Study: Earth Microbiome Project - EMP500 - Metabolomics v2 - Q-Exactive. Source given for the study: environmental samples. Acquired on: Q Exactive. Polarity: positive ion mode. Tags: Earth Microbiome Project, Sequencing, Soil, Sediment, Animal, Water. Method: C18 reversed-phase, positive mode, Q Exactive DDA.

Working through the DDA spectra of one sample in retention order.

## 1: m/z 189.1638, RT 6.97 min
67.055 | 129 <C5H7+ (loss of C9H14)> / 79.054 | 115 <C6H7+ (loss of C8H14)> / 81.070 | 90 <C6H9+ (loss of C8H12)> / 91.054 | 746 <C7H7+ (loss of C7H14)> / 93.070 | 77 <C7H9+ (loss of C7H12)> / 95.085 | 86 <C7H11+ (loss of C7H10)> / 105.070 | 502 <C8H9+ (loss of C6H12)> / 107.086 | 83 <C8H11+ (loss of C6H10)> / 109.101 | 65 <C8H13+ (loss of C6H8)> / 119.086 | 1000 <C9H11+ (loss of C5H10)> / 133.101 | 439 / 147.117 | 155 <C11H15+ (loss of C3H6)> / 161.133 | 66 <C12H17+ (loss of C2H4)> / 189.164 | 780 <C14H21+ (precursor)>
The ion is C14H21+. Confidence 1.00.
Possible structures for C14H22O [M+H-H2O]+ (probability): 0.05 C=CC=CC=CC=CC(O)CCCCC (in silico); 0.95 something else

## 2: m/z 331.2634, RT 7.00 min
67.055 | 224 <C5H7+> / 69.070 | 109 <C5H9+> / 81.070 | 225 <C6H9+> / 91.054 | 443 <C7H7+> / 93.070 | 138 <C7H9+> / 95.086 | 192 <C7H11+> / 105.070 | 341 <C8H9+> / 117.070 | 125 <C9H9+> / 119.086 | 326 <C9H11+> / 131.085 | 251 / 133.101 | 251 / 145.101 | 164 / 183.117 | 109 / 331.263 | 1000 <C22H35O2+ (precursor)>
The ion is C22H35O2+. Confidence 1.00.

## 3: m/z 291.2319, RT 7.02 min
79.054 | 558 <C6H7+> / 81.070 | 730 <C6H9+> / 93.070 | 827 <C7H9+ (loss of C12H22O2)> / 95.085 | 552 <C7H11+ (loss of C12H20O2)> / 105.070 | 610 <C8H9+ (loss of C11H22O2)> / 107.086 | 562 <C8H11+ (loss of C11H20O2)> / 119.085 | 911 <C9H11+ (loss of C10H20O2)> / 121.101 | 677 <C9H13+ (loss of C10H18O2)> / 133.101 | 824 / 147.117 | 538 <C11H15+ (loss of C8H16O2)> / 161.132 | 613 <C12H17+ (loss of C7H14O2)> / 203.179 | 709 <C15H23+ (loss of C4H8O2)> / 245.190 | 604 <C17H25O+ (loss of C2H6O)> / 291.232 | 1000 <C19H31O2+ (precursor)>
The ion is C19H31O2+. Confidence 1.00.

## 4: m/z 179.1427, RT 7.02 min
57.070 | 51 <C4H9+ (loss of C8H10O)> / 67.055 | 25 <C5H7+ (loss of C7H12O)> / 79.054 | 25 <C6H7+ (loss of C6H12O)> / 81.070 | 37 <C6H9+ (loss of C6H10O)> / 85.065 | 23 <C5H9O+ (loss of C7H10)> / 91.054 | 47 <C7H7+ (loss of C5H12O)> / 95.086 | 40 <C7H11+ (loss of C5H8O)> / 105.070 | 41 <C8H9+ (loss of C4H10O)> / 109.065 | 188 <C7H9O+ (loss of C5H10)> / 119.086 | 57 <C9H11+ (loss of C3H8O)> / 123.080 | 211 <C8H11O+ (loss of C4H8)> / 133.101 | 42 / 161.096 | 27 / 179.143 | 1000 <C12H19O+ (precursor)>
The ion is C12H19O+. Confidence 1.00.

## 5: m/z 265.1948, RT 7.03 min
67.055 | 124 <C5H7+ (loss of C15H18)> / 81.070 | 154 <C6H9+ (loss of C14H16)> / 93.070 | 73 <C7H9+ (loss of C13H16)> / 95.086 | 143 <C7H11+ (loss of C13H14)> / 141.070 | 148 <C11H9+ (loss of C9H16)> / 155.086 | 73 <C12H11+ (loss of C8H14)> / 167.085 | 232 <C13H11+ (loss of C7H14)> / 169.101 | 88 <C13H13+ (loss of C7H12)> / 181.101 | 655 <C14H13+ (loss of C6H12)> / 183.117 | 113 <C14H15+ (loss of C6H10)> / 195.117 | 432 <C15H15+ (loss of C5H10)> / 209.132 | 185 <C16H17+ (loss of C4H8)> / 223.148 | 219 <C17H19+ (loss of C3H6)> / 265.195 | 1000 <C20H25+ (precursor)>
The ion is C20H25+. Confidence 0.99.

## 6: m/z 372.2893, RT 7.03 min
67.055 | 43 <C5H7+> / 81.070 | 59 <C6H9+> / 83.086 | 75 <C6H11+> / 88.112 | 134 <C5H14N+> / 93.070 | 46 <C7H9+> / 95.086 | 47 <C7H11+> / 105.070 | 66 <C8H9+> / 119.085 | 47 <C9H11+> / 131.086 | 46 / 202.122 | 43 <C13H16NO+ (loss of C11H22O)> / 220.134 | 49 <C13H18NO2+ (loss of C11H20)> / 283.264 | 79 <C18H35O2+ (loss of C6H3N)> / 354.246 | 73 / 372.290 | 1000 <C24H38NO2+ (precursor)>
Tentative composition C24H38NO2+. Confidence 0.80.

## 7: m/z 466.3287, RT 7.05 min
69.070 | 24 / 83.086 | 24 / 84.081 | 96 <C5H10N+> / 95.086 | 24 / 97.101 | 21 / 98.984 | 20 / 142.026 | 22 / 155.010 | 58 <C3H8O5P+> / 294.315 | 1000 <C20H40N+ (loss of C3H9O6P)> / 312.326 | 467 <C20H42NO+ (loss of C3H7O5P)> / 392.292 | 59 <C20H43NO4P+ (loss of C3H6O2)> / 448.319 | 206 <C23H47NO5P+ (loss of H2O)> / 466.331 | 205 <C23H49NO6P+ (precursor)>
Ion C23H49NO6P+, likely [M+H]+ of C23H48NO6P; structure open. Class: Glycerophospholipids. Confidence 0.97.

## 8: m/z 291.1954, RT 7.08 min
79.054 | 438 <C6H7+> / 81.070 | 502 <C6H9+> / 91.054 | 337 <C7H7+> / 93.070 | 679 <C7H9+ (loss of C11H18O3)> / 95.086 | 367 <C7H11+ (loss of C11H16O3)> / 105.070 | 352 <C8H9+ (loss of C10H18O3)> / 107.086 | 363 <C8H11+ (loss of C10H16O3)> / 119.086 | 555 <C9H11+ (loss of C9H16O3)> / 133.101 | 449 / 135.080 | 446 <C9H11O+ (loss of C9H16O2)> / 147.117 | 346 <C11H15+ (loss of C7H12O3)> / 175.112 | 347 <C12H15O+ (loss of C6H12O2)> / 177.127 | 523 <C12H17O+ (loss of C6H10O2)> / 291.195 | 1000 <C18H27O3+ (precursor)>
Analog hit: FA 18:4;O | [M+H-H2O]+ | delta +15.9949 | +O. 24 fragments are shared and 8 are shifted. Ion formula C18H27O3+. The formula is firmer than the structure.

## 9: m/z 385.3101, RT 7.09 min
81.070 | 261 <C6H9+> / 95.086 | 293 <C7H11+> / 107.085 | 195 <C8H11+> / 109.101 | 255 <C8H13+> / 121.101 | 219 <C9H13+> / 133.101 | 230 / 135.117 | 322 <C10H15+> / 147.117 | 217 <C11H15+> / 149.132 | 216 <C11H17+> / 161.132 | 298 <C12H17+> / 175.148 | 195 <C13H19+> / 215.180 | 250 <C16H23+ (loss of C10H18O2)> / 339.268 | 181 <C24H35O+ (loss of C2H6O)> / 385.310 | 1000 <C26H41O2+ (precursor)>
The ion is C26H41O2+. Class: Steroids and steroid derivatives. Confidence 1.00.

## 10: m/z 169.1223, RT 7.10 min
55.055 | 123 <C4H7+ (loss of C6H10O2)> / 57.070 | 142 <C4H9+ (loss of C6H8O2)> / 67.055 | 183 <C5H7+ (loss of C5H10O2)> / 68.997 | 146 <C3HO2+ (loss of C7H16)> / 69.070 | 86 <C5H9+ (loss of C5H8O2)> / 71.013 | 598 <C3H3O2+ (loss of C7H14)> / 81.070 | 333 <C6H9+ (loss of C4H8O2)> / 95.086 | 126 <C7H11+ (loss of C3H6O2)> / 99.044 | 177 <C5H7O2+ (loss of C5H10)> / 113.060 | 312 <C6H9O2+ (loss of C4H8)> / 127.075 | 85 <C7H11O2+ (loss of C3H6)> / 141.070 | 308 / 154.078 | 120 / 169.122 | 1000 <C10H17O2+ (precursor)>
The ion is C10H17O2+. Confidence 1.00.

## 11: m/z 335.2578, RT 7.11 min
67.054 | 364 <C5H7+> / 69.070 | 395 <C5H9+> / 79.054 | 337 <C6H7+> / 81.070 | 630 <C6H9+> / 93.070 | 485 <C7H9+> / 95.049 | 326 <C6H7O+> / 95.085 | 398 <C7H11+> / 105.070 | 363 <C8H9+> / 109.065 | 378 <C7H9O+> / 119.085 | 402 <C9H11+> / 133.101 | 328 / 165.127 | 427 <C11H17O+ (loss of C10H18O2)> / 303.232 | 365 <C20H31O2+ (loss of CH4O)> / 335.259 | 1000 <C21H35O3+ (precursor)>
The ion is C21H35O3+. Confidence 0.96.

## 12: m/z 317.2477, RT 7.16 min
81.070 | 412 <C6H9+> / 91.054 | 507 <C7H7+> / 93.070 | 289 <C7H9+> / 105.070 | 436 <C8H9+> / 117.070 | 338 <C9H9+> / 119.085 | 380 <C9H11+ (loss of C12H22O2)> / 131.085 | 426 / 133.101 | 276 / 145.101 | 345 / 169.101 | 285 <C13H13+ (loss of C8H20O2)> / 201.128 | 297 <C14H17O+ (loss of C7H16O)> / 285.221 | 306 <C20H29O+ (loss of CH4O)> / 299.201 | 381 / 317.248 | 1000 <C21H33O2+ (precursor)>
The ion is C21H33O2+. Confidence 1.00.

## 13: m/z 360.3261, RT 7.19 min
67.055 | 43 <C5H7+> / 71.086 | 33 / 79.054 | 36 / 81.070 | 55 <C6H9+> / 91.054 | 36 / 93.070 | 56 <C7H9+> / 95.085 | 49 <C7H11+> / 105.070 | 1000 <C8H9+> / 107.085 | 36 / 121.065 | 33 / 131.085 | 39 / 203.143 | 33 / 343.226 | 33 / 360.327 | 435 <C24H42NO+ (precursor)>
The ion is C24H42NO+. Confidence 0.97.

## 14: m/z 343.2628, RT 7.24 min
87.044 | 912 <C4H7O2+> / 91.054 | 266 <C7H7+> / 105.070 | 430 <C8H9+> / 107.049 | 667 <C7H7O+> / 115.039 | 452 / 117.070 | 387 <C9H9+> / 129.070 | 1000 <C10H9+> / 131.086 | 515 / 143.070 | 379 / 143.086 | 445 <C11H11+> / 145.101 | 285 / 181.101 | 285 <C14H13+ (loss of C9H22O2)> / 297.186 | 428 / 343.264 | 507 <C23H35O2+ (precursor)>
The ion is C23H35O2+. Confidence 1.00.
Possible structures for C23H38O4 [M+H-2H2O]+ (probability): 0.30 Meteneprost, C=C1CC(O)C(C=CC(O)C(C)(C)CCCC)C1CC=CCCCC(=O)O; 0.70 something else

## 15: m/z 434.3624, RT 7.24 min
67.054 | 48 <C5H7+> / 69.070 | 50 <C5H9+> / 71.086 | 110 <C5H11+> / 81.070 | 49 <C6H9+> / 88.112 | 592 <C5H14N+> / 93.070 | 62 <C7H9+> / 95.085 | 59 <C7H11+> / 105.070 | 88 <C8H9+> / 119.085 | 50 <C9H11+> / 214.179 | 57 <C12H24NO2+> / 276.232 | 121 <C18H30NO+ (loss of C9H18O2)> / 347.257 | 89 / 416.354 | 81 / 434.363 | 1000 <C27H48NO3+ (precursor)>
The ion is C27H48NO3+. Confidence 0.98.
Possible structures for C27H47NO3 [M+H]+ (probability): 0.06 CC(C)CCNC(=O)C(C)C1CCC2C3C(O)CC4CC(O)CCC4(C)C3CCC12C (in silico); 0.04 CC(C)CCCC(C)C1CCC2C3CC(=NO)C4CC(O)C(O)CC4(C)C3CCC12C; 0.03 CC(C)CCNC(=O)C(C)C1CCC2C3CCC4CC(O)CCC4(C)C3CC(O)C12C (in silico); 0.87 something else

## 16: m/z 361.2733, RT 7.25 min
67.055 | 775 <C5H7+> / 69.070 | 774 <C5H9+> / 71.086 | 720 <C5H11+> / 81.070 | 883 <C6H9+> / 91.054 | 580 <C7H7+> / 93.070 | 802 <C7H9+> / 95.086 | 687 <C7H11+> / 105.070 | 757 <C8H9+> / 131.086 | 745 / 145.101 | 581 / 193.122 | 677 <C12H17O2+ (loss of C11H20O)> / 315.195 | 601 / 329.247 | 1000 <C22H33O2+ (loss of CH4O)> / 361.275 | 850 <C23H37O3+ (precursor)>
The ion is C23H37O3+. Confidence 1.00.

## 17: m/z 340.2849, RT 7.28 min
60.045 | 314 <C2H6NO+> / 69.070 | 134 <C5H9+> / 81.070 | 100 <C6H9+> / 83.086 | 145 <C6H11+> / 95.086 | 103 <C7H11+> / 97.101 | 121 <C7H13+> / 109.101 | 76 <C8H13+> / 133.101 | 54 / 142.159 | 103 <C9H20N+ (loss of C11H18O3)> / 245.227 | 55 <C18H29+ (loss of C2H9NO3)> / 263.237 | 72 <C18H31O+ (loss of C2H7NO2)> / 280.264 | 137 <C18H34NO+ (loss of C2H4O2)> / 298.274 | 240 <C18H36NO2+ (loss of C2H2O)> / 340.285 | 1000 <C20H38NO3+ (precursor)>
The ion is C20H38NO3+. Confidence 1.00.

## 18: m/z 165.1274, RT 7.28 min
67.055 | 156 <C5H7+ (loss of C6H10O)> / 79.054 | 95 <C6H7+ (loss of C5H10O)> / 81.070 | 236 <C6H9+ (loss of C5H8O)> / 83.049 | 86 <C5H7O+ (loss of C6H10)> / 91.054 | 150 <C7H7+ (loss of C4H10O)> / 93.070 | 53 <C7H9+ (loss of C4H8O)> / 95.049 | 59 <C6H7O+ (loss of C5H10)> / 95.086 | 96 <C7H11+ (loss of C4H6O)> / 105.070 | 142 <C8H9+ (loss of C3H8O)> / 119.086 | 192 <C9H11+ (loss of C2H6O)> / 121.101 | 48 <C9H13+ (loss of C2H4O)> / 123.081 | 46 <C8H11O+ (loss of C3H6)> / 147.117 | 200 <C11H15+ (loss of H2O)> / 165.127 | 1000 <C11H17O+ (precursor)>
The ion is C11H17O+. Class: Organooxygen compounds. Confidence 1.00.

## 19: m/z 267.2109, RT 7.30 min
57.070 | 123 <C4H9+> / 67.055 | 126 <C5H7+> / 81.070 | 108 <C6H9+ (loss of C14H18)> / 95.086 | 127 <C7H11+ (loss of C13H16)> / 117.070 | 114 <C9H9+ (loss of C11H18)> / 129.070 | 218 <C10H9+ (loss of C10H18)> / 141.070 | 899 <C11H9+ (loss of C9H18)> / 143.086 | 114 <C11H11+ (loss of C9H16)> / 155.086 | 180 <C12H11+ (loss of C8H16)> / 169.101 | 887 <C13H13+ (loss of C7H14)> / 183.117 | 538 <C14H15+ (loss of C6H12)> / 197.133 | 154 <C15H17+ (loss of C5H10)> / 211.148 | 97 <C16H19+ (loss of C4H8)> / 267.211 | 1000 <C20H27+ (precursor)>
The ion is C20H27+. Confidence 0.98.

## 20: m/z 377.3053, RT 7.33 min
69.070 | 101 <C5H9+> / 81.070 | 136 <C6H9+> / 83.086 | 95 <C6H11+> / 86.060 | 227 / 93.070 | 85 <C7H9+> / 95.085 | 164 <C7H11+> / 107.085 | 103 <C8H11+> / 119.085 | 155 <C9H11+> / 145.101 | 92 / 179.143 | 134 <C12H19O+ (loss of C12H22O2)> / 303.268 | 356 <C21H35O+ (loss of C3H6O2)> / 331.263 | 1000 <C22H35O2+ (loss of C2H6O)> / 359.191 | 99 / 377.307 | 162 <C24H41O3+ (precursor)>
The ion is C24H41O3+. Confidence 0.98.
